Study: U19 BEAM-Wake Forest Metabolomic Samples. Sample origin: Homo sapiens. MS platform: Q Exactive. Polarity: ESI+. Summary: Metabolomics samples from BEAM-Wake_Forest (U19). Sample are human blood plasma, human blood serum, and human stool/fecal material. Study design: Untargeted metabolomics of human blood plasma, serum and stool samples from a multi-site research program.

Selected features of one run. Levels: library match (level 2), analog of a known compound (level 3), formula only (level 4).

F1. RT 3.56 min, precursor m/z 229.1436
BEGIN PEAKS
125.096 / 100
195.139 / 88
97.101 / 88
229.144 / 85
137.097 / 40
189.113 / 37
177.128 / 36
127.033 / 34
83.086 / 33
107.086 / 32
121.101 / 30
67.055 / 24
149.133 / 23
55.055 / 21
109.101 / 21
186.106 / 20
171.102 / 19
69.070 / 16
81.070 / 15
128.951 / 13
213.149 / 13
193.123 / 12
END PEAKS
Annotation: Ion formula C12H21O4+; adduct and structure open. (p = 0.99).
Peak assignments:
229.144 C12H21O4+ precursor
193.123 C12H17O2+
189.113 C9H17O4+
171.102 C9H15O3+
149.133 C11H17+
137.097 C9H13O+
125.096 C8H13O+
121.101 C9H13+
109.101 C8H13+
107.086 C8H11+
97.101 C7H13+
83.086 C6H11+
81.070 C6H9+
69.070 C5H9+
67.055 C5H7+
55.055 C4H7+

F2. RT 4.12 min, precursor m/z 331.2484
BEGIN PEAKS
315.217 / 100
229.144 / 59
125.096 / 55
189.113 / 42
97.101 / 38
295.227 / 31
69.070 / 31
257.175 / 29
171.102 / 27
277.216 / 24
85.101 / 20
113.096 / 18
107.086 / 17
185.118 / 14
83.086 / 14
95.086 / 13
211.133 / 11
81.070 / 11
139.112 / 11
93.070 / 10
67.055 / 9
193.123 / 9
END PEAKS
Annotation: Ion C18H35O5+, likely [M+H]+ of C18H34O5; structure open. (p = 0.94).
Peak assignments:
315.217 C17H31O5+
295.227 C18H31O3+
277.216 C18H29O2+
257.175 C14H25O4+
229.144 C12H21O4+
189.113 C9H17O4+
185.118 C10H17O3+
171.102 C9H15O3+
139.112 C9H15O+
125.096 C8H13O+
113.096 C7H13O+
107.086 C8H11+
97.101 C7H13+
95.086 C7H11+
93.070 C7H9+
85.101 C6H13+
83.086 C6H11+
81.070 C6H9+
69.070 C5H9+
67.055 C5H7+

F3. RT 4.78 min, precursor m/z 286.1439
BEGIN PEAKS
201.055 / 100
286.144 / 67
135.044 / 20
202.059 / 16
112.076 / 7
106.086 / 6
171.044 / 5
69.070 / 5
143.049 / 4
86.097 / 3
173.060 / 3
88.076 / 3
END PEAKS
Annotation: [M+H]+ of Piperine (C17H19NO3); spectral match. O=C(C=CC=Cc1ccc2c(c1)OCO2)N1CCCCC1. Belongs to Alkaloids and derivatives.
Peak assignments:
286.144 C17H20NO3+ precursor
201.055 C12H9O3+ (*C(=O)C=CC=Cc1ccc2c(c1)OCO2)
173.060 C11H9O2+ (*C=CC=Cc1ccc2c(c1)OCO2)
171.044 C11H7O2+
143.049 C10H7O+
135.044 C8H7O2+
112.076 C6H10NO+ (*C(=O)N1CCCCC1)
86.097 C5H12N+ (*N1CCCCC1)
69.070 C5H9+

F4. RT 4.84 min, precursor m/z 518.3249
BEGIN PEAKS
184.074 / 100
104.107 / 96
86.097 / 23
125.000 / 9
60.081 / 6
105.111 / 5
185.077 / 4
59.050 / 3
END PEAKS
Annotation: LPC 18:3, C26H48NO7P, [M+H]+; lysophosphatidylcholine by its class-specific fragments.
Peak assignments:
184.074 C5H15NO4P+
125.000 C2H6O4P+
104.107 C5H14NO+
86.097 C5H12N+
60.081 C3H10N+

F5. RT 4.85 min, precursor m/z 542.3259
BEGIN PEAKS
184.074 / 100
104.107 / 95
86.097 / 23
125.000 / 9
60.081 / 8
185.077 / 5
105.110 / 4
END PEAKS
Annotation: Fragments are those of a lysophosphatidylcholine. Mass fits LPC 20:5, C28H48NO7P, as [M+H]+.
Peak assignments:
184.074 C5H15NO4P+
125.000 C2H6O4P+
104.107 C5H14NO+
86.097 C5H12N+
60.081 C3H10N+

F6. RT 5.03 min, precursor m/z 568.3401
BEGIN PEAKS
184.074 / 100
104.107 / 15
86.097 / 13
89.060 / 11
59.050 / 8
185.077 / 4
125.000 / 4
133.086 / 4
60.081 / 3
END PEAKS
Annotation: Lipid: LPC 22:6 (C30H50NO7P, [M+H]+).
Peak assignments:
184.074 C5H15NO4P+
125.000 C2H6O4P+
104.107 C5H14NO+
86.097 C5H12N+
59.050 C3H7O+

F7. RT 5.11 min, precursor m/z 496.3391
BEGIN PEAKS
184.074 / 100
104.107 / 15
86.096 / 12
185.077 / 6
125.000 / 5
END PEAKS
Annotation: Level 3: LPC 16:0 | C24H50NO7P | [M+H]+.
Peak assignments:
184.074 C5H15NO4P+
125.000 C2H6O4P+
104.107 C5H14NO+
86.096 C5H12N+

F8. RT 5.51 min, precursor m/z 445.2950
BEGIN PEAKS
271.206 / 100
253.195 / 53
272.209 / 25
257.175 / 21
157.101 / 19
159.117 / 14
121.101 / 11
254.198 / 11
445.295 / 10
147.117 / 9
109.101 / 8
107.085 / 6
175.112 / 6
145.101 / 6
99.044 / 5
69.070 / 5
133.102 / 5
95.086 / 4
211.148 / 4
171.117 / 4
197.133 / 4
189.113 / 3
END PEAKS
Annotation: Ion formula C27H41O5+; adduct and structure open. Class: Steroids and steroid derivatives. (p = 1.00).
Peak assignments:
445.295 C27H41O5+ precursor
271.206 C19H27O+
257.175 C14H25O4+
253.195 C19H25+
175.112 C12H15O+
159.117 C12H15+
157.101 C12H13+
147.117 C11H15+
145.101 C11H13+
133.102 C10H13+
121.101 C9H13+
109.101 C8H13+
107.085 C8H11+
99.044 C5H7O2+
95.086 C7H11+
69.070 C5H9+

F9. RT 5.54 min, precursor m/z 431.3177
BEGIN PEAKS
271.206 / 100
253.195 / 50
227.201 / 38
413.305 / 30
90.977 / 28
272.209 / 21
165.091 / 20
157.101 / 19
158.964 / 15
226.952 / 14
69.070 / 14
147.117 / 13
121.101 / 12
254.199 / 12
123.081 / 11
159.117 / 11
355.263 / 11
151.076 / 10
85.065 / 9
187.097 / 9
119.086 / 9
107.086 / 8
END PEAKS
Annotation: Ion C27H43O4+, likely [M+H]+ of C27H42O4; structure open. Class: Steroids and steroid derivatives. (p = 0.94).
Peak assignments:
413.305 C27H41O3+
355.263 C24H35O2+
271.206 C19H27O+
253.195 C19H25+
227.201 C14H27O2+
187.097 C9H15O4+
165.091 C10H13O2+
159.117 C12H15+
157.101 C12H13+
151.076 C9H11O2+
147.117 C11H15+
123.081 C8H11O+
121.101 C9H13+
119.086 C9H11+
107.086 C8H11+
85.065 C5H9O+
69.070 C5H9+

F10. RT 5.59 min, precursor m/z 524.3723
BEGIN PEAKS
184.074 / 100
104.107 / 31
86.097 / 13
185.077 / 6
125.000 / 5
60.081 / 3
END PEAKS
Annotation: LPC 18:0, C26H54NO7P, [M+H]+; lysophosphatidylcholine by its class-specific fragments.
Peak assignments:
184.074 C5H15NO4P+
125.000 C2H6O4P+
104.107 C5H14NO+
86.097 C5H12N+

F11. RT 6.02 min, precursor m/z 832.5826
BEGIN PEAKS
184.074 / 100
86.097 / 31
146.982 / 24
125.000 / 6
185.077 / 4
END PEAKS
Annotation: Lipid PC 40:7 (C48H82NO8P, [M+H]+); chains and positions are not fixed. (p = 0.91).
Peak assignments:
184.074 C5H15NO4P+
125.000 C2H6O4P+
86.097 C5H12N+

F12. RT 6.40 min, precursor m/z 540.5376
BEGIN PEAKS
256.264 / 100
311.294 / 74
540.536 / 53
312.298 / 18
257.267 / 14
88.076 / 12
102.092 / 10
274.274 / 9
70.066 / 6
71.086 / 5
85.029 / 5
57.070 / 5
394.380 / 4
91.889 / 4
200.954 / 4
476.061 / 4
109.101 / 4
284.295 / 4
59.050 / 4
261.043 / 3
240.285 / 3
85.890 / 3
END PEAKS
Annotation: Ion formula C34H70NO3+; adduct and structure open. (p = 0.98).
Structure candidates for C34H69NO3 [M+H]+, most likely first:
2-[dodecyl(2-hydroxyethyl)amino]ethyl octadecanoate, CCCCCCCCCCCCCCCCCC(=O)OCCN(CCO)CCCCCCCCCCCC, p=0.14
other, p=0.86
Peak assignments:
540.536 C34H70NO3+ precursor
311.294 C20H39O2+
274.274 C16H36NO2+
256.264 C16H34NO+
102.092 C5H12NO+
88.076 C4H10NO+
85.029 C4H5O2+
71.086 C5H11+
70.066 C4H8N+
57.070 C4H9+

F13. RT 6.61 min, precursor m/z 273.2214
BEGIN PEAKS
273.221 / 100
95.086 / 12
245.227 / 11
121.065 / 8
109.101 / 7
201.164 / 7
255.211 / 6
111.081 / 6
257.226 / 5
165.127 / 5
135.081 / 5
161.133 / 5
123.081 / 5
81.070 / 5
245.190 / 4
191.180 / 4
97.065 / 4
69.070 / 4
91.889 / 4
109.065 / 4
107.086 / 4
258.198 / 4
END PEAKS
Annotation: Ion formula C19H29O+; adduct and structure open. (p = 0.98).
Peak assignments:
273.221 C19H29O+ precursor
258.198 C18H26O+•
255.211 C19H27+
245.227 C18H29+
245.190 C17H25O+
201.164 C15H21+
191.180 C14H23+
165.127 C11H17O+
161.133 C12H17+
135.081 C9H11O+
123.081 C8H11O+
121.065 C8H9O+
111.081 C7H11O+
109.101 C8H13+
109.065 C7H9O+
107.086 C8H11+
97.065 C6H9O+
95.086 C7H11+
81.070 C6H9+
69.070 C5H9+

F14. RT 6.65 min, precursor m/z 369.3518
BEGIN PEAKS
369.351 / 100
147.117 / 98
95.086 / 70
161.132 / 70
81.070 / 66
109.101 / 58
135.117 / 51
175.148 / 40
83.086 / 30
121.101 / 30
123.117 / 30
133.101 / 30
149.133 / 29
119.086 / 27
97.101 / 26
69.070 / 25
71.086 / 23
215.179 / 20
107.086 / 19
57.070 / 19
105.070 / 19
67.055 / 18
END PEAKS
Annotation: Ion formula C27H45+; adduct and structure open. Class: Steroids and steroid derivatives. (p = 1.00).
Peak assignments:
369.351 C27H45+ precursor
215.179 C16H23+
175.148 C13H19+
161.132 C12H17+
149.133 C11H17+
147.117 C11H15+
135.117 C10H15+
133.101 C10H13+
123.117 C9H15+
121.101 C9H13+
119.086 C9H11+
109.101 C8H13+
107.086 C8H11+
105.070 C8H9+
97.101 C7H13+
95.086 C7H11+
83.086 C6H11+
81.070 C6H9+
71.086 C5H11+
69.070 C5H9+
67.055 C5H7+
57.070 C4H9+

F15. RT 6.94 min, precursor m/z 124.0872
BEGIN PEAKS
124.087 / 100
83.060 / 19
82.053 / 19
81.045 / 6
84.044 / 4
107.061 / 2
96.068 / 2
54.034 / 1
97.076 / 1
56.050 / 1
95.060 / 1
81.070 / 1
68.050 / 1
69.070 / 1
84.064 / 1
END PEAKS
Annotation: Ion formula C6H10N3+; adduct and structure open. (p = 1.00).
Peak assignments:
124.087 C6H10N3+ precursor
107.061 C6H7N2+
97.076 C5H9N2+
95.060 C5H7N2+
83.060 C4H7N2+
81.045 C4H5N2+
56.050 C3H6N+
54.034 C3H4N+

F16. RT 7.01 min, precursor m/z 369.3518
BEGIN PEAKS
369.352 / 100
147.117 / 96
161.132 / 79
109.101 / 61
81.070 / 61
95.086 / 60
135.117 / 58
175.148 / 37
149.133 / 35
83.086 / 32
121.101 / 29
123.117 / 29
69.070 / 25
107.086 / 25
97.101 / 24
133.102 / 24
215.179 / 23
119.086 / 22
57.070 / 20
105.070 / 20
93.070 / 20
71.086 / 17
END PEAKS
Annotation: Ion formula C27H45+; adduct and structure open. Class: Steroids and steroid derivatives. (p = 1.00).
Peak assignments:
369.352 C27H45+ precursor
215.179 C16H23+
175.148 C13H19+
161.132 C12H17+
149.133 C11H17+
147.117 C11H15+
135.117 C10H15+
133.102 C10H13+
123.117 C9H15+
121.101 C9H13+
119.086 C9H11+
109.101 C8H13+
107.086 C8H11+
105.070 C8H9+
97.101 C7H13+
95.086 C7H11+
93.070 C7H9+
83.086 C6H11+
81.070 C6H9+
71.086 C5H11+
69.070 C5H9+
57.070 C4H9+

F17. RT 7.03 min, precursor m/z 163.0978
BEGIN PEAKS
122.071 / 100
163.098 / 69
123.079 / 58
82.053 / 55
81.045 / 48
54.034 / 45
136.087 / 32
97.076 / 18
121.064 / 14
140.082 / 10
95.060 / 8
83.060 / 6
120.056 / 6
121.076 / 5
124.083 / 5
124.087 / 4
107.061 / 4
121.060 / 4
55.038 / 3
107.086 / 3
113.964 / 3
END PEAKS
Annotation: Ion formula C8H11N4+; adduct and structure open. (p = 1.00).
Peak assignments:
163.098 C8H11N4+ precursor
136.087 C7H10N3+
124.087 C6H10N3+
123.079 C6H9N3+•
122.071 C6H8N3+
121.076 C7H9N2+
121.064 C6H7N3+•
120.056 C6H6N3+
107.061 C6H7N2+
97.076 C5H9N2+
95.060 C5H7N2+
83.060 C4H7N2+
81.045 C4H5N2+
54.034 C3H4N+

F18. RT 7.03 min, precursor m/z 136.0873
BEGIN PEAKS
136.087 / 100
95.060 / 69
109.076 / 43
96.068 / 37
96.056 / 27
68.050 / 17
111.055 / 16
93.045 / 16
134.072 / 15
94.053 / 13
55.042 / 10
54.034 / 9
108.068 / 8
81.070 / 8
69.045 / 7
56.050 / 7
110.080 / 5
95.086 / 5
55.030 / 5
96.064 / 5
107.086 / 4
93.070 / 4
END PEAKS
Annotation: Ion formula C7H10N3+; adduct and structure open. (p = 0.94).
Peak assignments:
136.087 C7H10N3+ precursor
109.076 C6H9N2+
108.068 C6H8N2+•
96.056 C4H6N3+
95.060 C5H7N2+
94.053 C5H6N2+•
93.045 C5H5N2+
81.070 C6H9+
69.045 C3H5N2+
68.050 C4H6N+
56.050 C3H6N+
55.030 C2H3N2+
54.034 C3H4N+

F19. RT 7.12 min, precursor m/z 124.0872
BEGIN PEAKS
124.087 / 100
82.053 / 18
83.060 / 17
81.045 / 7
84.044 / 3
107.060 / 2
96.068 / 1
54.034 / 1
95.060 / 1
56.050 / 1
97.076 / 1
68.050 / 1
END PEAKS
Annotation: Ion formula C6H10N3+; adduct and structure open. (p = 1.00).
Peak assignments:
124.087 C6H10N3+ precursor
107.060 C6H7N2+
97.076 C5H9N2+
95.060 C5H7N2+
83.060 C4H7N2+
81.045 C4H5N2+
56.050 C3H6N+
54.034 C3H4N+

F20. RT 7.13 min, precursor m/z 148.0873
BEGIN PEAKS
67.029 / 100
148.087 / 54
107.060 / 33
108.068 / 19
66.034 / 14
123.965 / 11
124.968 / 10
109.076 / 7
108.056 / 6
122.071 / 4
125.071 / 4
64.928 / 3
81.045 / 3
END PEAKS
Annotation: Ion formula C8H10N3+; adduct and structure open. (p = 1.00).
Peak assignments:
148.087 C8H10N3+ precursor
109.076 C6H9N2+
108.068 C6H8N2+•
108.056 C5H6N3+
107.060 C6H7N2+
67.029 C3H3N2+
66.034 C4H4N+

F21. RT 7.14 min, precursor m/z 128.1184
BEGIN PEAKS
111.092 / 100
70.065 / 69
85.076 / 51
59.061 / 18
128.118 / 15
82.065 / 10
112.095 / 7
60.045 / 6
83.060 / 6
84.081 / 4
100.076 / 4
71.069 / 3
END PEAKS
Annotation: Ion formula C6H14N3+; adduct and structure open. (p = 1.00).
Structure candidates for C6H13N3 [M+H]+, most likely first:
2-(2-methyl-4,5-dihydroimidazol-1-yl)ethanamine, CC1=NCCN1CCN, p=0.10
other, p=0.90
Peak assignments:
128.118 C6H14N3+ precursor
111.092 C6H11N2+
85.076 C4H9N2+
84.081 C5H10N+
83.060 C4H7N2+
82.065 C5H8N+
70.065 C4H8N+
59.061 C2H7N2+

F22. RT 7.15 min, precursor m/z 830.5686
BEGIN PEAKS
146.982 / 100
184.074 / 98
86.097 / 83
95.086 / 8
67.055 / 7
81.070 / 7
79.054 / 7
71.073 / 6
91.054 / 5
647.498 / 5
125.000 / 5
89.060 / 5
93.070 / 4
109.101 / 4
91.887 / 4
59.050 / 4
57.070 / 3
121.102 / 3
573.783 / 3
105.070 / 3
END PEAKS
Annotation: Ion formula C46H82NNaO8P+; adduct and structure open. Class: Glycerophospholipids. (p = 0.92).
Peak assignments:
647.498 C34H73NaO7P+
146.982 C2H5NaO4P+
109.101 C8H13+
95.086 C7H11+
93.070 C7H9+
91.054 C7H7+
86.097 C5H12N+
81.070 C6H9+
79.054 C6H7+
67.055 C5H7+

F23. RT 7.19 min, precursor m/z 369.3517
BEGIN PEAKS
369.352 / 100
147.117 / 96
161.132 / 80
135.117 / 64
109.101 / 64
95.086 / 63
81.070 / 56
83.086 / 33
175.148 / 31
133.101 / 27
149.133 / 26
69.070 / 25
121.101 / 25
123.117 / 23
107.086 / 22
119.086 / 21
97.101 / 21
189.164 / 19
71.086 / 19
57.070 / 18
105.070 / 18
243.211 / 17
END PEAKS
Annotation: Ion formula C27H45+; adduct and structure open. Class: Steroids and steroid derivatives. (p = 1.00).
Peak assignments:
369.352 C27H45+ precursor
243.211 C18H27+
189.164 C14H21+
175.148 C13H19+
161.132 C12H17+
149.133 C11H17+
147.117 C11H15+
135.117 C10H15+
133.101 C10H13+
123.117 C9H15+
121.101 C9H13+
119.086 C9H11+
109.101 C8H13+
107.086 C8H11+
105.070 C8H9+
97.101 C7H13+
95.086 C7H11+
83.086 C6H11+
81.070 C6H9+
71.086 C5H11+
69.070 C5H9+
57.070 C4H9+

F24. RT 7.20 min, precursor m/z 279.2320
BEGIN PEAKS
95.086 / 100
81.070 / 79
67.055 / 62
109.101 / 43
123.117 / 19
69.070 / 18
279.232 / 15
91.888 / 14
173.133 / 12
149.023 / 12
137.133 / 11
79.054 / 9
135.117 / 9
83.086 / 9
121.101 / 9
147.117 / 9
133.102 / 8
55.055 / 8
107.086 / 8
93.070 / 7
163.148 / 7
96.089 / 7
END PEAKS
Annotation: Ion formula C18H31O2+; adduct and structure open. Class: Fatty Acyls. (p = 1.00).
Peak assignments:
279.232 C18H31O2+ precursor
163.148 C12H19+
147.117 C11H15+
137.133 C10H17+
135.117 C10H15+
133.102 C10H13+
123.117 C9H15+
121.101 C9H13+
109.101 C8H13+
107.086 C8H11+
95.086 C7H11+
93.070 C7H9+
83.086 C6H11+
81.070 C6H9+
79.054 C6H7+
69.070 C5H9+
67.055 C5H7+
55.055 C4H7+

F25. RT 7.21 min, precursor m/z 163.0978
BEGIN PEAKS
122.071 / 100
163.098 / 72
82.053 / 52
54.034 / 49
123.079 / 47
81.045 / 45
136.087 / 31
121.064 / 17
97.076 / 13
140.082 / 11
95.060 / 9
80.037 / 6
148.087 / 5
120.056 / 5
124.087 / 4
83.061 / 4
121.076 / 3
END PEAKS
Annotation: Ion formula C8H11N4+; adduct and structure open. (p = 1.00).
Peak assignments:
163.098 C8H11N4+ precursor
136.087 C7H10N3+
123.079 C6H9N3+•
122.071 C6H8N3+
121.064 C6H7N3+•
120.056 C6H6N3+
97.076 C5H9N2+
95.060 C5H7N2+
81.045 C4H5N2+
54.034 C3H4N+
